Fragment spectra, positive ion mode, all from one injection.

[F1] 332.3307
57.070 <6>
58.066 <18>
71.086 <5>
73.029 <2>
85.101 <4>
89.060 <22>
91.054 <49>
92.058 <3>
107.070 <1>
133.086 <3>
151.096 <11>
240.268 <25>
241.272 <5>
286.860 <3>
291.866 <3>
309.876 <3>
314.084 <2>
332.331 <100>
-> Benzyl-dimethyl-tetradecylammonium, CCCCCCCCCCCCCC[N+](C)(C)Cc1ccccc1 or a close isomer (C23H42N, [M]+). Class: Benzene and substituted derivatives. Retention time: 335 s.
Ranked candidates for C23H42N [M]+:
Benzyl-dimethyl-tetradecylammonium, CCCCCCCCCCCCCC[N+](C)(C)Cc1ccccc1: 0.94
not listed: 0.06

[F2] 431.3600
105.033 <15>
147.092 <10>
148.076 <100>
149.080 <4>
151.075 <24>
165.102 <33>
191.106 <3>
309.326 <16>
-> Ion C27H47N2O2+, likely [M+H]+ of C27H46N2O2; structure open. Class: Benzene and substituted derivatives. Retention time: 351 s.

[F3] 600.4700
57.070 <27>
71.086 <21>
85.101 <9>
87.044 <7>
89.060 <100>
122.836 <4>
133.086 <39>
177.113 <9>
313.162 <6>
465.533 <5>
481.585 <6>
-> Level 2: Polidocanol | C30H62O10 | [M+NH4]+ | CCCCCCCCCCCCOCCOCCOCCOCCOCCOCCOCCOCCOCCO Chain isomers are possible. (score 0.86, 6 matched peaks). Retention time: 328 s.

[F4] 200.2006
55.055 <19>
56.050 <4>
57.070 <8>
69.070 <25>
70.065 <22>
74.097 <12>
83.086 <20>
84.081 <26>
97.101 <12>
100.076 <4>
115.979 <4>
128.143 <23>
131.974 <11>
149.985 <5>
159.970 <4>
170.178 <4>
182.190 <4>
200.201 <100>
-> Ion C12H26NO+, likely [M+H]+ of C12H25NO; structure open. Retention time: 327 s.

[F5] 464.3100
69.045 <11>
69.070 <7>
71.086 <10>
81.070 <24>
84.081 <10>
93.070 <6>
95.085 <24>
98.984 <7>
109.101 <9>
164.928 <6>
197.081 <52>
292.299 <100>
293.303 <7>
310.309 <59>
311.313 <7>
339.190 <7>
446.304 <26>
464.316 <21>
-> [M+H]+ of C23H46NO6P. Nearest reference: LPE O-18:2; the fit is partial. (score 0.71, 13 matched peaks). Retention time: 316 s.

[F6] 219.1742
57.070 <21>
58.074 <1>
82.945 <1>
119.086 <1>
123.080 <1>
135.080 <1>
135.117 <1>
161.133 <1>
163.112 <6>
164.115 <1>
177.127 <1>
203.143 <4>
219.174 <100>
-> Ion C15H23O+, likely [M+H]+ of C15H22O; structure open. Retention time: 317 s.
Ranked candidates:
3,5-Di-tert-butylbenzaldehyde, CC(C)(C)c1cc(C=O)cc(C(C)(C)C)c1 as [M+H]+: 0.37
3,5-Di-tert-butyl-4-hydroxybenzyl alcohol, CC(C)(C)c1cc(CO)cc(C(C)(C)C)c1O as [M+H-H2O]+: 0.05
not listed: 0.58

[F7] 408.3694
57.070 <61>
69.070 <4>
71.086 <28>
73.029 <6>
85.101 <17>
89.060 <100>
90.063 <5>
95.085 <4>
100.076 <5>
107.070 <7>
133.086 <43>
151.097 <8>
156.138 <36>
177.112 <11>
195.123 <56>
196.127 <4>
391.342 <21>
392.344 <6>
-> Composition C22H50NO5+; not identified further. Class: Organooxygen compounds. Retention time: 342 s.

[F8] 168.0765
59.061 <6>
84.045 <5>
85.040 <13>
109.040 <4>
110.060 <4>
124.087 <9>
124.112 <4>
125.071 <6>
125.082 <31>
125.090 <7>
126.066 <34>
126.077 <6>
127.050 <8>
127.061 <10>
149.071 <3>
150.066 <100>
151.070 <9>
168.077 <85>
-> Ion C7H10N3O2+, likely [M+H]+ of C7H9N3O2; structure open. Retention time: 347 s.
Ranked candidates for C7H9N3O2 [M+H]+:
N-(6-methoxypyrimidin-4-yl)acetamide, COc1cc(NC(C)=O)ncn1: 0.06
CC(=O)c1c(N)nc(C)[nH]c1=O (in silico): 0.04
N-(2-methyl-6-oxo-1H-pyrimidin-4-yl)acetamide, CC(=O)Nc1cc(=O)[nH]c(C)n1 (in silico): 0.03
not listed: 0.87

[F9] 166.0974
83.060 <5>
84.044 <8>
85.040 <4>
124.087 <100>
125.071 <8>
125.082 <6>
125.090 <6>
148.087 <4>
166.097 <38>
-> Composition C8H12N3O+; not identified further. Retention time: 336 s.

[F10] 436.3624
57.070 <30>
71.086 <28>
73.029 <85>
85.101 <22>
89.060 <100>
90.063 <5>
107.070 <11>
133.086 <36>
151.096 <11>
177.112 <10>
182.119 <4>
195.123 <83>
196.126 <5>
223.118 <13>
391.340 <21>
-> Ion C23H50NO6+, likely [M+NH4]+ of C23H46O6; structure open. Retention time: 348 s.
Ranked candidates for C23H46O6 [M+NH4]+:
CCCCCCCCCCCCCCOCCOCCOCCOCCOC=O (in silico): 0.21
not listed: 0.79

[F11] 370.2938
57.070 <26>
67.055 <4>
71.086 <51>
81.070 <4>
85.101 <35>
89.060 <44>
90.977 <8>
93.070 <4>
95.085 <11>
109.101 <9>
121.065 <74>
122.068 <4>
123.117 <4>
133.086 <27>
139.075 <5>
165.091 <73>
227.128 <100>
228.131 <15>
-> Ion C21H40NO4+, likely [M+NH4]+ of C21H36O4; structure open. Retention time: 325 s.
Ranked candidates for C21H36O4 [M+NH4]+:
CCCCCCC(C)(C)c1ccc(OCCOCCOCCO)cc1: 0.30
not listed: 0.70

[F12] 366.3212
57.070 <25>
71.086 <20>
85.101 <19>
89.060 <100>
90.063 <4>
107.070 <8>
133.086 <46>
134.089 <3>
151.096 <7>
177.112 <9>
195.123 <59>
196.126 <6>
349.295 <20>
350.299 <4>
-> Ion C19H44NO5+, likely [M+NH4]+ of C19H40O5; structure open. Retention time: 322 s.
Ranked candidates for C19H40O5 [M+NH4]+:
2-[2-[2-(2-undecoxyethoxy)ethoxy]ethoxy]ethanol, CCCCCCCCCCCOCCOCCOCCOCCO: 0.49
not listed: 0.51

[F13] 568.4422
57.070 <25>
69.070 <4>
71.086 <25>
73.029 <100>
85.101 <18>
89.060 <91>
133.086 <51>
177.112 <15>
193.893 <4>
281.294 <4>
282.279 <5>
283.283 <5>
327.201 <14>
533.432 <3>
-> Ion C29H62NO9+, likely [M+NH4]+ of C29H58O9; structure open. Class: Carboxylic acids and derivatives. Retention time: 346 s.

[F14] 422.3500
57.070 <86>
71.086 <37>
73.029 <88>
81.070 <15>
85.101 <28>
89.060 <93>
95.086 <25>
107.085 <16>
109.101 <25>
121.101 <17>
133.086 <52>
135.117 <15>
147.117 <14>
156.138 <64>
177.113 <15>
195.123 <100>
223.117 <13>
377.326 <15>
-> Composition C22H48NO6+; not identified further. Retention time: 341 s.

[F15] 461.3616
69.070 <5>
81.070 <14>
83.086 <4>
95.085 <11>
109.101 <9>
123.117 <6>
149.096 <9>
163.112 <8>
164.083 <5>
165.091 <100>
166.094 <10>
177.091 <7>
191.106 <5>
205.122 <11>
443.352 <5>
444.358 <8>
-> Composition C29H49O4+; not identified further. Retention time: 338 s.

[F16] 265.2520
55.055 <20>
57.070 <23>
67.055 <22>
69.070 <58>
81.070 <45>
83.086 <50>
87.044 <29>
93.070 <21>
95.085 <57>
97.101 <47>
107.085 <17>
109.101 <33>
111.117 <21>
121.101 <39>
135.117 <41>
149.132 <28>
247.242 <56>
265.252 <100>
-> Composition C18H33O+; not identified further. Retention time: 325 s.

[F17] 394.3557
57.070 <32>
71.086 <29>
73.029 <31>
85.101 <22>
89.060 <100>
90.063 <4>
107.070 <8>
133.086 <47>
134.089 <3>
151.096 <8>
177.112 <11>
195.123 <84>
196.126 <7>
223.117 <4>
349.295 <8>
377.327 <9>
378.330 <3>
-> Ion C21H48NO5+, likely [M+NH4]+ of C21H44O5; structure open. Class: Organooxygen compounds. Retention time: 332 s.
Ranked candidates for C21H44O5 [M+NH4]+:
2-[2-[2-(2-tridecoxyethoxy)ethoxy]ethoxy]ethanol, CCCCCCCCCCCCCOCCOCCOCCOCCO: 0.30
2-[2-[2-[2-(11-methyldodecoxy)ethoxy]ethoxy]ethoxy]ethanol, CC(C)CCCCCCCCCCOCCOCCOCCOCCO: 0.05
not listed: 0.65

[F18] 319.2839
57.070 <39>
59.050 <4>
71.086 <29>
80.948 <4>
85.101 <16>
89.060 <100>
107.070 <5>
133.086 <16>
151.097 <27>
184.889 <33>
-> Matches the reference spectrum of Triethylene Glycol Monododecyl Ether. Formula C18H38O4, ion [M+H]+, structure C(CCCCCCCCCC)COCCOCCOCCO. The spectrum does not place double bonds or branches. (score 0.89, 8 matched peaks). Retention time: 330 s.

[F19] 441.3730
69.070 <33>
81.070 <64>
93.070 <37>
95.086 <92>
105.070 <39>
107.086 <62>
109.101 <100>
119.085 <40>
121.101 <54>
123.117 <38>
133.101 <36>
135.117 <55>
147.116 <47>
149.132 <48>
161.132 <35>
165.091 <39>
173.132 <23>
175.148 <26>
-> Ion C30H49O2+, likely [M+H]+ of C30H48O2; structure open. Retention time: 346 s.
Ranked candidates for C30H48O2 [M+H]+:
allobetulone, CC1(C)CCC23CCC4(C)C(CCC5C6(C)CCC(=O)C(C)(C)C6CCC54C)C2C1OC3: 0.08
Canophyllal, CC1C(=O)CCC2C1(C)CCC1C2(C)CCC2(C)C3CC(C)(C)CCC3(C=O)CCC12C: 0.06
not listed: 0.86

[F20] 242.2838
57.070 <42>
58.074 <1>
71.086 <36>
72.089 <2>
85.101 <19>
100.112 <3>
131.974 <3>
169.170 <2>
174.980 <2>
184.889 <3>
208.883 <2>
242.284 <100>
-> Composition C16H36N+; not identified further. Class: Organonitrogen compounds. Retention time: 334 s.

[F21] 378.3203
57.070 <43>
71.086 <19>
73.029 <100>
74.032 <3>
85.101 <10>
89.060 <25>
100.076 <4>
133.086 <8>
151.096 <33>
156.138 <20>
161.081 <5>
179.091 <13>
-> Ion C20H44NO5+, likely [M+NH4]+ of C20H40O5; structure open. Retention time: 343 s.
Ranked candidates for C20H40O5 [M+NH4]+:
CCCCCCCCCCCCCOCCOCCOCCOC=O (in silico): 0.17
not listed: 0.83

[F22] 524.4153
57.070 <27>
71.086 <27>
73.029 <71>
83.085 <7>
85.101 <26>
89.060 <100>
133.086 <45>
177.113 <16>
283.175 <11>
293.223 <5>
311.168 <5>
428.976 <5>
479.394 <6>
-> Ion C27H58NO8+, likely [M+NH4]+ of C27H54O8; structure open. Retention time: 347 s.
Ranked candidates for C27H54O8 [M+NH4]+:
CCCCCCCCCCCCCCOCCOCCOCCOCCOCCOCCOC=O (in silico): 0.14
not listed: 0.86

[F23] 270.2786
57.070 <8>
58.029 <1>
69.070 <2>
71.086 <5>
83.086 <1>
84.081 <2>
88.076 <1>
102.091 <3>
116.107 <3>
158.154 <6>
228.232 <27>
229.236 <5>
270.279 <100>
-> Ion C17H36NO+, likely [M+H]+ of C17H35NO; structure open. Retention time: 340 s.

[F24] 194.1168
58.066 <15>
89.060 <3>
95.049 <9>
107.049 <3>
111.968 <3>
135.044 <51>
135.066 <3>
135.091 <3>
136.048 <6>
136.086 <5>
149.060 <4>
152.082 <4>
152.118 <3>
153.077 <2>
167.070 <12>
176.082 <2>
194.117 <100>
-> Composition C11H16NO2+; not identified further. Retention time: 316 s.

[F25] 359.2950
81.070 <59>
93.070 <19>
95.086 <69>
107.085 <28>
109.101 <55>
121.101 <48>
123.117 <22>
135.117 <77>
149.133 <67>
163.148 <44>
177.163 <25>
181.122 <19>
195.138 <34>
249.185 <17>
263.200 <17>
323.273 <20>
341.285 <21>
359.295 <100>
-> Neutral formula C24H40O3 ([M+H-H2O]+); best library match Lithocholic acid, SMILES C1(O)CCC2(C)C(CCC3C2CCC2(C)C(C(C)CCC(=O)O)CCC32)C1. Retention time: 321 s.

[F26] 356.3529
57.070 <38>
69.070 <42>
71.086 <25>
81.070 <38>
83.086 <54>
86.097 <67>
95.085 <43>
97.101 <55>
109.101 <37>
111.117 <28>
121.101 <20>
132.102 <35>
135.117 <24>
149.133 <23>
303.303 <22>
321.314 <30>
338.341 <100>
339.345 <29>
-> Ion C22H46NO2+, likely [M+H]+ of C22H45NO2; structure open. Retention time: 337 s.

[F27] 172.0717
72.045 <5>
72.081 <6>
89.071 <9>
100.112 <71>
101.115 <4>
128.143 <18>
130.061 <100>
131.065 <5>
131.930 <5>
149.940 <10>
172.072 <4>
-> Ion C6H10N3O3+, likely [M+H]+ of C6H9N3O3; structure open. Retention time: 329 s.
Ranked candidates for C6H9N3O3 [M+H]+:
1-[2-(nitromethylidene)imidazolidin-1-yl]ethanone, CC(=O)N1CCNC1=C[N+](=O)[O-]: 0.11
not listed: 0.89

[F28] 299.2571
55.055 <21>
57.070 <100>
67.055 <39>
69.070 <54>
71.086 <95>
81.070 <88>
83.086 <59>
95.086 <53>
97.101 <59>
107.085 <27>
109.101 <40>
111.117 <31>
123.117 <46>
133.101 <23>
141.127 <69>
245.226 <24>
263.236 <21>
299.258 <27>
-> Composition C18H35O3+; not identified further. Retention time: 326 s.

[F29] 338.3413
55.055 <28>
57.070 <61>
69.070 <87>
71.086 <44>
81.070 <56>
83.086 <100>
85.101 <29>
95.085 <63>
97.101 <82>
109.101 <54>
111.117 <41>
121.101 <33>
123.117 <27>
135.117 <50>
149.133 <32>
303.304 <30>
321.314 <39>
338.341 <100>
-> Composition C22H44NO+; not identified further. Retention time: 337 s.

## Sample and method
Species: Mus musculus
Acquired on: Q Exactive
Preparation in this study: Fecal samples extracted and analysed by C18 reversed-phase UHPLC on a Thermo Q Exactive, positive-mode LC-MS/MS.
Medium: high-fat diet
Method: C18 RP UHPLC, Q Exactive, positive mode
Latitude and longitude as deposited: 42.06 N, 87.67 W
Material: feces
Treatment: control (no sleep disruption)
Time: before sleep disruption
Strain: C57BL/6N
Data set: ONR MouseStudy
Keywords: Sleep Disruption
Repository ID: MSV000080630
